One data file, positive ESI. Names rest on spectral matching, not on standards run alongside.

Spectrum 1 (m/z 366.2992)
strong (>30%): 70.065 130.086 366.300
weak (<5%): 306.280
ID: C22H40NO3+; most likely C22H39NO3 as [M+H]+. No structure assigned. Retention time: 981 s.
Peaks:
  70.065 C4H8N+
  130.086 C6H12NO2+
  306.280 C20H36NO+ (C2H4O2 lost)
  366.300 C22H40NO3+ (precursor)
Structure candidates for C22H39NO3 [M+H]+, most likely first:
  CCCCCCC=CCCCCCCCC(=O)N1CCCC1C(=O)OC (in silico) 0.15
  other 0.85

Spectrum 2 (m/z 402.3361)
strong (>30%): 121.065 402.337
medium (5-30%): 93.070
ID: Ion formula C26H44NO2+; adduct and structure open. Retention time: 991 s.
Peaks:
  93.070 C7H9+
  121.065 C8H9O+
  402.337 C26H44NO2+ (precursor)

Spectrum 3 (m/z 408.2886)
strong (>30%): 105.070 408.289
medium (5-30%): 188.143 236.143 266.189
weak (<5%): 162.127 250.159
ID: C27H38NO2+; most likely C27H37NO2 as [M+H]+. No structure assigned. Retention time: 1001 s.
Peaks:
  105.070 C8H9+
  162.127 C11H16N+
  188.143 C13H18N+
  236.143 C17H18N+
  250.159 C18H20N+
  266.189 C19H24N+
  408.289 C27H38NO2+ (precursor)

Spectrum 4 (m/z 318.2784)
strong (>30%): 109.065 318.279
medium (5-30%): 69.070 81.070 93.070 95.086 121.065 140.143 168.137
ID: Ion formula C21H36NO+; adduct and structure open. Retention time: 1005 s.
Peaks:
  69.070 C5H9+
  81.070 C6H9+
  93.070 C7H9+
  95.086 C7H11+
  109.065 C7H9O+
  121.065 C8H9O+
  140.143 C9H18N+
  168.137 C10H18NO+
  318.279 C21H36NO+ (precursor)

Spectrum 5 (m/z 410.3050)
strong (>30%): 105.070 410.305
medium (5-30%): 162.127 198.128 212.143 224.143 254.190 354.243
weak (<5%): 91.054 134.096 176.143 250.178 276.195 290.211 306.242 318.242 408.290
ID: Ion formula C27H40NO2+; adduct and structure open. Retention time: 1010 s.
Peaks:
  91.054 C7H7+
  105.070 C8H9+
  134.096 C9H12N+
  162.127 C11H16N+
  176.143 C12H18N+
  198.128 C14H16N+
  212.143 C15H18N+
  224.143 C16H18N+
  254.190 C18H24N+
  276.195 C17H26NO2+
  290.211 C18H28NO2+
  306.242 C19H32NO2+
  318.242 C20H32NO2+ (C7H8 lost)
  354.243 C23H32NO2+ (C4H8 lost)
  410.305 C27H40NO2+ (precursor)

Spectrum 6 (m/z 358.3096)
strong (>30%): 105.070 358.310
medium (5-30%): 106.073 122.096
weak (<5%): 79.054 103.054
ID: Ion formula C24H40NO+; adduct and structure open. May be an in-source fragment. Retention time: 1015 s.
Peaks:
  79.054 C6H7+
  103.054 C8H7+
  105.070 C8H9+
  122.096 C8H12N+
  358.310 C24H40NO+ (precursor)

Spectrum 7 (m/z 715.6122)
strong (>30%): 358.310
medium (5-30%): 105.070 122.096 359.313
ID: Ion formula C48H79N2O2+; adduct and structure open. Retention time: 1017 s.
Peaks:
  105.070 C8H9+
  122.096 C8H12N+
  358.310 C24H40NO+

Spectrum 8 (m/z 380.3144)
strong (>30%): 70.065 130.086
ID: C23H42NO3+; most likely C23H41NO3 as [M+H]+. No structure assigned. Class: Carboxylic acids and derivatives. Retention time: 1027 s.
Peaks:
  70.065 C4H8N+
  130.086 C6H12NO2+

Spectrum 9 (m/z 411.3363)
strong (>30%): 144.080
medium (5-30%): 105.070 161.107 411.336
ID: C27H43N2O+; most likely C27H42N2O as [M+H]+. No structure assigned. Class: Indoles and derivatives. Retention time: 1029 s.
Peaks:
  105.070 C8H9+
  144.080 C10H10N+
  161.107 C10H13N2+
  411.336 C27H43N2O+ (precursor)

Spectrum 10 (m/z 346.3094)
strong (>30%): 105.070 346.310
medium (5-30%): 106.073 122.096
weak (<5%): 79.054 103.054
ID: Ion formula C23H40NO+; adduct and structure open. Class: Fatty Acyls. Retention time: 1040 s.
Peaks:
  79.054 C6H7+
  103.054 C8H7+
  105.070 C8H9+
  122.096 C8H12N+
  346.310 C23H40NO+ (precursor)

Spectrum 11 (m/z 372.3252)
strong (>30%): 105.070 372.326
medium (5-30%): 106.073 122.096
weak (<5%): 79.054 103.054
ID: Ion formula C25H42NO+; adduct and structure open. Class: Benzene and substituted derivatives. May be an in-source fragment. Retention time: 1056 s.
Peaks:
  79.054 C6H7+
  103.054 C8H7+
  105.070 C8H9+
  122.096 C8H12N+
  372.326 C25H42NO+ (precursor)

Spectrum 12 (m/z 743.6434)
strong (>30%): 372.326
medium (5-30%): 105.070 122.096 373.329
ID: Ion formula C50H83N2O2+; adduct and structure open. Retention time: 1059 s.
Peaks:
  105.070 C8H9+
  122.096 C8H12N+
  372.326 C25H42NO+

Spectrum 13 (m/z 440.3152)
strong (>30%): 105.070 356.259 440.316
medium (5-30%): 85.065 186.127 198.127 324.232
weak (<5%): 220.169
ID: Ion formula C28H42NO3+; adduct and structure open. Retention time: 1067 s.
Peaks:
  85.065 C5H9O+
  105.070 C8H9+
  186.127 C13H16N+
  198.127 C14H16N+
  220.169 C14H22NO+
  324.232 C22H30NO+
  356.259 C23H34NO2+ (C5H8O lost)
  440.316 C28H42NO3+ (precursor)

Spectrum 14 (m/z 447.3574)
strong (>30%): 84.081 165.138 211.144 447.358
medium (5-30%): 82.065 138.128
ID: Best ion formula, uncertain: C27H47N2O3+. Retention time: 1071 s.
Peaks:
  82.065 C5H8N+
  84.081 C5H10N+
  138.128 C9H16N+
  165.138 C10H17N2+
  211.144 C11H19N2O2+
  447.358 C27H47N2O3+ (precursor)

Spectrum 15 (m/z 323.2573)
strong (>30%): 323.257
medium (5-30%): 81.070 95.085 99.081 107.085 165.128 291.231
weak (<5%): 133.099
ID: C20H35O3+; most likely C20H34O3 as [M+H]+. No structure assigned. Retention time: 1078 s.
Peaks:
  81.070 C6H9+
  95.085 C7H11+
  99.081 C6H11O+
  107.085 C8H11+
  165.128 C11H17O+
  291.231 C19H31O2+ (CH4O lost)
  323.257 C20H35O3+ (precursor)

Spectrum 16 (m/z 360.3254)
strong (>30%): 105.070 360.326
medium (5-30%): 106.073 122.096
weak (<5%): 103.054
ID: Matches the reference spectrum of C16 0 N-Acyl 2-phenylethylamine. Formula C24H41NO, ion [M+H]+, structure C(CCCCCCCCCC)CCCCC(=O)NCCc1ccccc1. Chain isomers are possible. Class: Lipids and lipid-like molecules > Fatty Acyls. Retention time: 1085 s.
Peaks:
  103.054 C8H7+
  105.070 C8H9+
  122.096 C8H12N+
  360.326 C24H42NO+ (precursor)

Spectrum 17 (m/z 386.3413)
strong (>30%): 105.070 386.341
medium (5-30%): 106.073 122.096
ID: Ion formula C26H44NO+; adduct and structure open. Retention time: 1096 s.
Peaks:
  105.070 C8H9+
  122.096 C8H12N+
  386.341 C26H44NO+ (precursor)

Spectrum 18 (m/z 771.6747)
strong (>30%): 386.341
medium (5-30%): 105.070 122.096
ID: Ion formula C52H87N2O2+; adduct and structure open. Retention time: 1097 s.
Peaks:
  105.070 C8H9+
  122.096 C8H12N+
  386.341 C26H44NO+

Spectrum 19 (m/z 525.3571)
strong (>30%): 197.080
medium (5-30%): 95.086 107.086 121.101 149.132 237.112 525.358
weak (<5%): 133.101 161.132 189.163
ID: Best ion formula, uncertain: C33H49O5+. This ion alone may not settle the call. Retention time: 1098 s.
Peaks:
  95.086 C7H11+
  107.086 C8H11+
  121.101 C9H13+
  133.101 C10H13+
  149.132 C11H17+
  161.132 C12H17+
  189.163 C14H21+
  197.080 C10H13O4+
  237.112 C13H17O4+
  525.358 C33H49O5+ (precursor)

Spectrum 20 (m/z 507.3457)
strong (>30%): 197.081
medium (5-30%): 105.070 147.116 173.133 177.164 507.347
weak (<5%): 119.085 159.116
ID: Precursor ion composition C33H47O4+; no structure assigned. Retention time: 1098 s.
Peaks:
  105.070 C8H9+
  119.085 C9H11+
  147.116 C11H15+
  159.116 C12H15+
  173.133 C13H17+
  177.164 C13H21+
  197.081 C10H13O4+
  507.347 C33H47O4+ (precursor)

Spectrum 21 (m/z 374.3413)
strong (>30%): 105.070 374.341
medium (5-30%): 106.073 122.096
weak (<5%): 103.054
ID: C25H44NO+; most likely C25H43NO as [M+H]+. No structure assigned. Class: Fatty Acyls. Retention time: 1122 s.
Peaks:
  103.054 C8H7+
  105.070 C8H9+
  122.096 C8H12N+
  374.341 C25H44NO+ (precursor)

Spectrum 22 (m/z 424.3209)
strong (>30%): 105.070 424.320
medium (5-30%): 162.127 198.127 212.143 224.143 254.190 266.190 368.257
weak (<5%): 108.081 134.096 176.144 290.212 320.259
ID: Ion formula C28H42NO2+; adduct and structure open. Retention time: 1123 s.
Peaks:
  105.070 C8H9+
  108.081 C7H10N+
  134.096 C9H12N+
  162.127 C11H16N+
  176.144 C12H18N+
  198.127 C14H16N+
  212.143 C15H18N+
  224.143 C16H18N+
  254.190 C18H24N+
  266.190 C19H24N+
  290.212 C18H28NO2+
  320.259 C20H34NO2+
  368.257 C24H34NO2+ (C4H8 lost)
  424.320 C28H42NO2+ (precursor)

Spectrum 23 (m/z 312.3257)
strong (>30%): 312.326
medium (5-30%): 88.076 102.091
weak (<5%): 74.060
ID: C20H42NO+; most likely C20H41NO as [M+H]+. No structure assigned. Retention time: 1125 s.
Peaks:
  74.060 C3H8NO+
  88.076 C4H10NO+
  102.091 C5H12NO+
  312.326 C20H42NO+ (precursor)
Structure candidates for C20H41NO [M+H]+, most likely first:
  Icosanamide, CCCCCCCCCCCCCCCCCCCC(N)=O 0.46
  other 0.54

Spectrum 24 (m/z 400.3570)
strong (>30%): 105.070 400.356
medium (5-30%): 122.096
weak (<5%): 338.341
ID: C27H46NO+; most likely C27H45NO as [M+H]+. No structure assigned. Retention time: 1133 s.
Peaks:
  105.070 C8H9+
  122.096 C8H12N+
  400.356 C27H46NO+ (precursor)

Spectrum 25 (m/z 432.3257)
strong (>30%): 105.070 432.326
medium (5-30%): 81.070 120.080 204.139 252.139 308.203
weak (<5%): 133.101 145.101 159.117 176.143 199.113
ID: Best ion formula, uncertain: C30H42NO+. Retention time: 1142 s.
Peaks:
  81.070 C6H9+
  105.070 C8H9+
  120.080 C8H10N+
  133.101 C10H13+
  145.101 C11H13+
  159.117 C12H15+
  176.143 C12H18N+
  204.139 C13H18NO+
  252.139 C17H18NO+
  432.326 C30H42NO+ (precursor)

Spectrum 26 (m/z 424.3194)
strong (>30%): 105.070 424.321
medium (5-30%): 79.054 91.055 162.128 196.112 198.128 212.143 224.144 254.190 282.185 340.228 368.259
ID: Ion formula C28H42NO2+; adduct and structure open. Retention time: 1314 s.
Peaks:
  79.054 C6H7+
  91.055 C7H7+
  105.070 C8H9+
  162.128 C11H16N+
  196.112 C14H14N+
  198.128 C14H16N+
  212.143 C15H18N+
  224.144 C16H18N+
  254.190 C18H24N+
  282.185 C19H24NO+
  368.259 C24H34NO2+ (C4H8 lost)
  424.321 C28H42NO2+ (precursor)

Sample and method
Sample origin: Pseudoalteromonas
Mass spectrometer: impact II
This injection: extract: Wet; strain: DL2-2.2; medium: agar
Study: Bacterial Isolates from Scleractinia Coral
Accession: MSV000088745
